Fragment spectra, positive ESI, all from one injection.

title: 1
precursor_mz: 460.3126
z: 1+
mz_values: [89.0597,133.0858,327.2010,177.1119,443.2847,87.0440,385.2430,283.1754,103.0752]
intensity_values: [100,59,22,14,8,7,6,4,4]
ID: Likely formula C20H42O10 ([M+NH4]+, ion C20H46NO10+). tR 176 s.
Peak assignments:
443.2847 C20H43O10+
385.2430 C17H37O9+
327.2010 C14H31O8+
177.1119 C8H17O4+
133.0858 C6H13O3+
89.0597 C4H9O2+
87.0440 C4H7O2+
Candidates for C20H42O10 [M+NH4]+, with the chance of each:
CC(O)COC(C)COCCOCCOCCOCCOCCOCCOCCO (in silico): 0.09
CC(CO)OCC(C)OCCOCCOCCOCCOCCOCCOCCO (in silico): 0.06
something else: 0.85

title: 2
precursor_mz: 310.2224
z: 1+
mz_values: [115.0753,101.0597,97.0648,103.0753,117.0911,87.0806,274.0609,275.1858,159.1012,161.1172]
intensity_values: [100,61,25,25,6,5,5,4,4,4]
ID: Likely formula C14H28O6 ([M+NH4]+, ion C14H32NO6+). tR 177 s.
Peak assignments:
275.1858 C14H27O5+
161.1172 C8H17O3+
159.1012 C8H15O3+
117.0911 C6H13O2+
115.0753 C6H11O2+
103.0753 C5H11O2+
101.0597 C5H9O2+
97.0648 C6H9O+
87.0806 C5H11O+

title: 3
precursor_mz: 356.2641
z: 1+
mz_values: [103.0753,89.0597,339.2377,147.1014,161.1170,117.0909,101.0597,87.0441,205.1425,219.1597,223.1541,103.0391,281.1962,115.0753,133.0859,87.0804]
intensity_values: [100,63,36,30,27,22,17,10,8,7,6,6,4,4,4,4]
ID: Likely formula C16H34O7 ([M+NH4]+, ion C16H38NO7+). tR 185 s.
Peak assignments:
339.2377 C16H35O7+
223.1541 C10H23O5+
161.1170 C8H17O3+
147.1014 C7H15O3+
117.0909 C6H13O2+
103.0753 C5H11O2+
103.0391 C4H7O3+
101.0597 C5H9O2+
89.0597 C4H9O2+
87.0441 C4H7O2+
Candidates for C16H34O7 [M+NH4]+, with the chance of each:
OCCCOCCCOCCCOCCCOCCOCCO (in silico): 0.07
CC(O)COC(C)COC(C)COC(C)COCCOCCO: 0.04
something else: 0.89

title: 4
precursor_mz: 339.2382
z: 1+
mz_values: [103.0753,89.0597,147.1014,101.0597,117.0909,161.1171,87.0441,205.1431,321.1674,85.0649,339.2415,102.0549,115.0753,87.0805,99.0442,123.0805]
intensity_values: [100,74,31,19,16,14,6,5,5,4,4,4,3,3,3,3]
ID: Likely formula C16H34O7 ([M+H]+, ion C16H35O7+). tR 186 s.
Peak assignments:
339.2415 C16H35O7+ precursor
205.1431 C10H21O4+
161.1171 C8H17O3+
147.1014 C7H15O3+
117.0909 C6H13O2+
103.0753 C5H11O2+
101.0597 C5H9O2+
89.0597 C4H9O2+
87.0441 C4H7O2+
85.0649 C5H9O+

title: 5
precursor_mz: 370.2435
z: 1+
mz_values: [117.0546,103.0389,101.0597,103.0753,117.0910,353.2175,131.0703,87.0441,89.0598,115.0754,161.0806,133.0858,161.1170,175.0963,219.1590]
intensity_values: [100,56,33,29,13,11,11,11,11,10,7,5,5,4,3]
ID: Likely formula C16H32O8 ([M+NH4]+, ion C16H36NO8+). Class: Carboxylic acids and derivatives. tR 191 s.
Peak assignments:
353.2175 C16H33O8+
175.0963 C8H15O4+
161.1170 C8H17O3+
161.0806 C7H13O4+
133.0858 C6H13O3+
131.0703 C6H11O3+
117.0910 C6H13O2+
117.0546 C5H9O3+
115.0754 C6H11O2+
103.0753 C5H11O2+
103.0389 C4H7O3+
101.0597 C5H9O2+
89.0598 C4H9O2+
87.0441 C4H7O2+

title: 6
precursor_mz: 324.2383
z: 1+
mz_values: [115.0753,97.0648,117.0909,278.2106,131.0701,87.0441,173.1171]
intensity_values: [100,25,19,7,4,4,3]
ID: Likely formula C15H30O6 ([M+NH4]+, ion C15H34NO6+). tR 199 s.
Peak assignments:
131.0701 C6H11O3+
117.0909 C6H13O2+
115.0753 C6H11O2+
97.0648 C6H9O+

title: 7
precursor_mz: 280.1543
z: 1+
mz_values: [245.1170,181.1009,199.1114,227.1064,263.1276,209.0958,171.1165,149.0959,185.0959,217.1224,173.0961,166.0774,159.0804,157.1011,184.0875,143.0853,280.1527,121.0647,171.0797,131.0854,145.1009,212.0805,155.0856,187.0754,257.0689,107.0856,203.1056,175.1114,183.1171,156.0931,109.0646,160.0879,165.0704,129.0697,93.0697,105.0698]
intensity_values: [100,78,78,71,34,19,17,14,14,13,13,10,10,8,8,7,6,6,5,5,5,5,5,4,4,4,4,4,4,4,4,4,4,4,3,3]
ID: Level 3: related to the [M+NH4]+ ion of Ambrosic acid, C=C(C(=O)O)C1CC2(C)C(=O)CCC23OC1CC3C, with -H2 (-2.0157 Da). 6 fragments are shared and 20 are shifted. Ion C15H22NO4+, neutral C15H18O4. The formula is firmer than the structure. tR 205 s.
Peak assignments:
280.1527 C15H22NO4+ precursor
263.1276 C15H19O4+
245.1170 C15H17O3+
227.1064 C15H15O2+
217.1224 C14H17O2+
209.0958 C15H13O+
199.1114 C14H15O+
185.0959 C13H13O+
183.1171 C14H15+
181.1009 C14H13+
175.1114 C12H15O+
173.0961 C12H13O+
171.1165 C13H15+
171.0797 C12H11O+
159.0804 C11H11O+
157.1011 C12H13+
155.0856 C12H11+
149.0959 C10H13O+
145.1009 C11H13+
143.0853 C11H11+
131.0854 C10H11+
129.0697 C10H9+
121.0647 C8H9O+
109.0646 C7H9O+
107.0856 C8H11+
105.0698 C8H9+

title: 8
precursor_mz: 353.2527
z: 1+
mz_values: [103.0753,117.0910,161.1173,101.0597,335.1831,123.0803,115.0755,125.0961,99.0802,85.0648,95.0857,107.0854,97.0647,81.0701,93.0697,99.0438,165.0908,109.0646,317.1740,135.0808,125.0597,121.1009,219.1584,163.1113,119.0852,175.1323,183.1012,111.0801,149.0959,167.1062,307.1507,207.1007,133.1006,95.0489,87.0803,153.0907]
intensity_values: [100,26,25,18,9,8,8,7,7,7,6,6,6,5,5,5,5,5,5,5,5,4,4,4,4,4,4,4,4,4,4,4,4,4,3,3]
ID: Likely formula C17H36O7 ([M+H]+, ion C17H37O7+). tR 207 s.
Peak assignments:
219.1584 C11H23O4+
183.1012 C10H15O3+
175.1323 C9H19O3+
165.0908 C10H13O2+
163.1113 C11H15O+
161.1173 C8H17O3+
149.0959 C10H13O+
135.0808 C9H11O+
125.0961 C8H13O+
125.0597 C7H9O2+
123.0803 C8H11O+
121.1009 C9H13+
119.0852 C9H11+
117.0910 C6H13O2+
115.0755 C6H11O2+
111.0801 C7H11O+
109.0646 C7H9O+
107.0854 C8H11+
103.0753 C5H11O2+
101.0597 C5H9O2+
99.0802 C6H11O+
99.0438 C5H7O2+
97.0647 C6H9O+
95.0857 C7H11+
93.0697 C7H9+
85.0648 C5H9O+
81.0701 C6H9+

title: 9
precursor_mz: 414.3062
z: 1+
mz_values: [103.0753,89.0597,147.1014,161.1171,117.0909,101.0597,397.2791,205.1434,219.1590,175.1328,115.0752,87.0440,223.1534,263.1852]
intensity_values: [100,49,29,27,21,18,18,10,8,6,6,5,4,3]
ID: Likely formula C19H40O8 ([M+NH4]+, ion C19H44NO8+). Class: Organooxygen compounds. tR 207 s.
Peak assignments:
397.2791 C19H41O8+
219.1590 C11H23O4+
205.1434 C10H21O4+
175.1328 C9H19O3+
161.1171 C8H17O3+
147.1014 C7H15O3+
117.0909 C6H13O2+
115.0752 C6H11O2+
103.0753 C5H11O2+
101.0597 C5H9O2+
89.0597 C4H9O2+
87.0440 C4H7O2+

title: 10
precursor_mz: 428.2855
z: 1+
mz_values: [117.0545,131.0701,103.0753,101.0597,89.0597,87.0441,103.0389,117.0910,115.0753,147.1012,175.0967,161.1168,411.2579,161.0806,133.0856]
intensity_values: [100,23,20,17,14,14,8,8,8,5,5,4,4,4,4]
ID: Likely formula C19H38O9 ([M+NH4]+, ion C19H42NO9+). Class: Carboxylic acids and derivatives. tR 211 s.
Peak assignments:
411.2579 C19H39O9+
175.0967 C8H15O4+
161.1168 C8H17O3+
161.0806 C7H13O4+
147.1012 C7H15O3+
133.0856 C6H13O3+
131.0701 C6H11O3+
117.0910 C6H13O2+
117.0545 C5H9O3+
115.0753 C6H11O2+
103.0753 C5H11O2+
103.0389 C4H7O3+
101.0597 C5H9O2+
89.0597 C4H9O2+
87.0441 C4H7O2+

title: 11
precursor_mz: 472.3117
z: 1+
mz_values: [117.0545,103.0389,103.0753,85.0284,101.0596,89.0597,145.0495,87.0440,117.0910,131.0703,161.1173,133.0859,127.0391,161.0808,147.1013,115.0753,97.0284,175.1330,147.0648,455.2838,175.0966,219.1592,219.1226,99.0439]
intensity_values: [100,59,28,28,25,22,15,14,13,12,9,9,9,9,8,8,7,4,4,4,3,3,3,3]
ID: Likely formula C21H42O10 ([M+NH4]+, ion C21H46NO10+). Class: Carboxylic acids and derivatives. tR 215 s.
Peak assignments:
175.1330 C9H19O3+
161.1173 C8H17O3+
161.0808 C7H13O4+
147.1013 C7H15O3+
145.0495 C6H9O4+
133.0859 C6H13O3+
131.0703 C6H11O3+
127.0391 C6H7O3+
117.0910 C6H13O2+
117.0545 C5H9O3+
115.0753 C6H11O2+
103.0753 C5H11O2+
103.0389 C4H7O3+
101.0596 C5H9O2+
97.0284 C5H5O2+
89.0597 C4H9O2+
87.0440 C4H7O2+
85.0284 C4H5O2+
Candidates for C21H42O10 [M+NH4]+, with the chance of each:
CCCCOCCOCCOCCOCCOCCOCCOCCOCC(=O)OC: 0.07
CCCOCCOCCOCCOCCOCCOCCOCCOCCC(=O)OC: 0.04
COC(=O)CCOCCOCCOCCOCCOCCOCCOCCOC(C)C: 0.03
something else: 0.86

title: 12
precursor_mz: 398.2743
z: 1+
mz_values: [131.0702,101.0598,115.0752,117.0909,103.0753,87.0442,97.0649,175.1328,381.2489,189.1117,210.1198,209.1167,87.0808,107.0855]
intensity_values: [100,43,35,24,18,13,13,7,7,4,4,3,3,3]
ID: Likely formula C18H36O8 ([M+NH4]+, ion C18H40NO8+). tR 220 s.
Peak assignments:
381.2489 C18H37O8+
189.1117 C9H17O4+
175.1328 C9H19O3+
131.0702 C6H11O3+
117.0909 C6H13O2+
115.0752 C6H11O2+
103.0753 C5H11O2+
101.0598 C5H9O2+
97.0649 C6H9O+
87.0442 C4H7O2+

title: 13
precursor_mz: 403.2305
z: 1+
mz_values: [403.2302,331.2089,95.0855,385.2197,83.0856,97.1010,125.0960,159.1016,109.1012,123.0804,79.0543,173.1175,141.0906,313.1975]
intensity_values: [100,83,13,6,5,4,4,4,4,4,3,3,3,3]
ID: Likely formula C18H36O8 ([M+Na]+, ion C18H36NaO8+). Another ion of the same compound would help confirm this. tR 222 s.
Peak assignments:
403.2302 C18H36NaO8+ precursor
385.2197 C18H34NaO7+
331.2089 C15H32NaO6+
159.1016 C8H15O3+
125.0960 C8H13O+
123.0804 C8H11O+
109.1012 C8H13+
97.1010 C7H13+
95.0855 C7H11+
83.0856 C6H11+

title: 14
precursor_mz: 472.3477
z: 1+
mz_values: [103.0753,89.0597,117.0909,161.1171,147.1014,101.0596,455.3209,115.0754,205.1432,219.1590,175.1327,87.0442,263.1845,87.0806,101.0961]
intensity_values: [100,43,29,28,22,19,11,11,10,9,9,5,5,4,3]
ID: Likely formula C22H46O9 ([M+NH4]+, ion C22H50NO9+). Class: Organooxygen compounds. tR 226 s.
Peak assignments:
455.3209 C22H47O9+
219.1590 C11H23O4+
205.1432 C10H21O4+
175.1327 C9H19O3+
161.1171 C8H17O3+
147.1014 C7H15O3+
117.0909 C6H13O2+
115.0754 C6H11O2+
103.0753 C5H11O2+
101.0596 C5H9O2+
89.0597 C4H9O2+
87.0806 C5H11O+
87.0442 C4H7O2+

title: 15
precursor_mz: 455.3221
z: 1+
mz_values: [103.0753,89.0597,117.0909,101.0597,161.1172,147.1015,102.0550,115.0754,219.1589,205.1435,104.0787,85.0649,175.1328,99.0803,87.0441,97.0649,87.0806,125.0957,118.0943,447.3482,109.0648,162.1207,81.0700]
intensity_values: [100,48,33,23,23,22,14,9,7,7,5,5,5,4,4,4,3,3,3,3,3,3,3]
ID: Likely formula C22H46O9 ([M+H]+, ion C22H47O9+). Class: Organooxygen compounds. tR 228 s.
Peak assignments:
219.1589 C11H23O4+
205.1435 C10H21O4+
175.1328 C9H19O3+
161.1172 C8H17O3+
147.1015 C7H15O3+
117.0909 C6H13O2+
115.0754 C6H11O2+
103.0753 C5H11O2+
101.0597 C5H9O2+
99.0803 C6H11O+
89.0597 C4H9O2+
87.0441 C4H7O2+
85.0649 C5H9O+
Candidates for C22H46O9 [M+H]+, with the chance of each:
OCCCOCCCOCCCOCCCOCCCOCCCOCCOCCO (in silico): 0.06
CC(CO)OCC(C)OCC(C)OCC(C)OCC(C)OCC(C)OCCOCCO (in silico): 0.05
something else: 0.89

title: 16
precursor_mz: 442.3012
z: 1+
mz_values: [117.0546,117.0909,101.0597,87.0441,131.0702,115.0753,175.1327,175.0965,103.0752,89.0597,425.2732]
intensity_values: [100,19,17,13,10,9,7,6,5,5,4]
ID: Likely formula C20H40O9 ([M+NH4]+, ion C20H44NO9+). tR 230 s.
Peak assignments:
175.1327 C9H19O3+
175.0965 C8H15O4+
131.0702 C6H11O3+
117.0909 C6H13O2+
117.0546 C5H9O3+
115.0753 C6H11O2+
103.0752 C5H11O2+
101.0597 C5H9O2+
89.0597 C4H9O2+
87.0441 C4H7O2+

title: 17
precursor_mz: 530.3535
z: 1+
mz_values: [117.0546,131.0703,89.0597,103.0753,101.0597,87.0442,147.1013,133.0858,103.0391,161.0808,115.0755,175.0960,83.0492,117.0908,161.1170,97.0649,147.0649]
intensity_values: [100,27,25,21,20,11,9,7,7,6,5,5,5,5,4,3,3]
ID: Likely formula C24H48O11 ([M+NH4]+, ion C24H52NO11+). Class: Carboxylic acids and derivatives. tR 231 s.
Peak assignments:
175.0960 C8H15O4+
161.0808 C7H13O4+
147.1013 C7H15O3+
133.0858 C6H13O3+
131.0703 C6H11O3+
117.0908 C6H13O2+
117.0546 C5H9O3+
115.0755 C6H11O2+
103.0753 C5H11O2+
103.0391 C4H7O3+
101.0597 C5H9O2+
89.0597 C4H9O2+
87.0442 C4H7O2+
83.0492 C5H7O+
Candidates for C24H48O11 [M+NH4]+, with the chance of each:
COCCOCCOCCOCCOCCOCCOCCOCCOCCC(=O)OC(C)(C)C: 0.09
CCCCOCCOCCOCCOCCOCCOCCOCCOCCOCCC(=O)OC: 0.05
something else: 0.86

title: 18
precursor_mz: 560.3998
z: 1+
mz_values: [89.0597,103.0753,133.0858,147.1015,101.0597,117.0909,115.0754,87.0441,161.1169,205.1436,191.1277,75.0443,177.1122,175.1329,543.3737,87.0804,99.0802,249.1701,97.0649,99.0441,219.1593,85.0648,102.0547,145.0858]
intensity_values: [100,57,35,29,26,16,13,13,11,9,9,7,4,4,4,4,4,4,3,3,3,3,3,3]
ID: Likely formula C26H54O11 ([M+NH4]+, ion C26H58NO11+). tR 234 s.
Peak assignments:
205.1436 C10H21O4+
191.1277 C9H19O4+
177.1122 C8H17O4+
175.1329 C9H19O3+
161.1169 C8H17O3+
147.1015 C7H15O3+
133.0858 C6H13O3+
117.0909 C6H13O2+
115.0754 C6H11O2+
103.0753 C5H11O2+
101.0597 C5H9O2+
89.0597 C4H9O2+
87.0441 C4H7O2+
75.0443 C3H7O2+

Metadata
Organism listed for the study: Homo sapiens
Acquired on: Q Exactive
This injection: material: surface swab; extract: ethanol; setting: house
Project: Homechem LCMS data
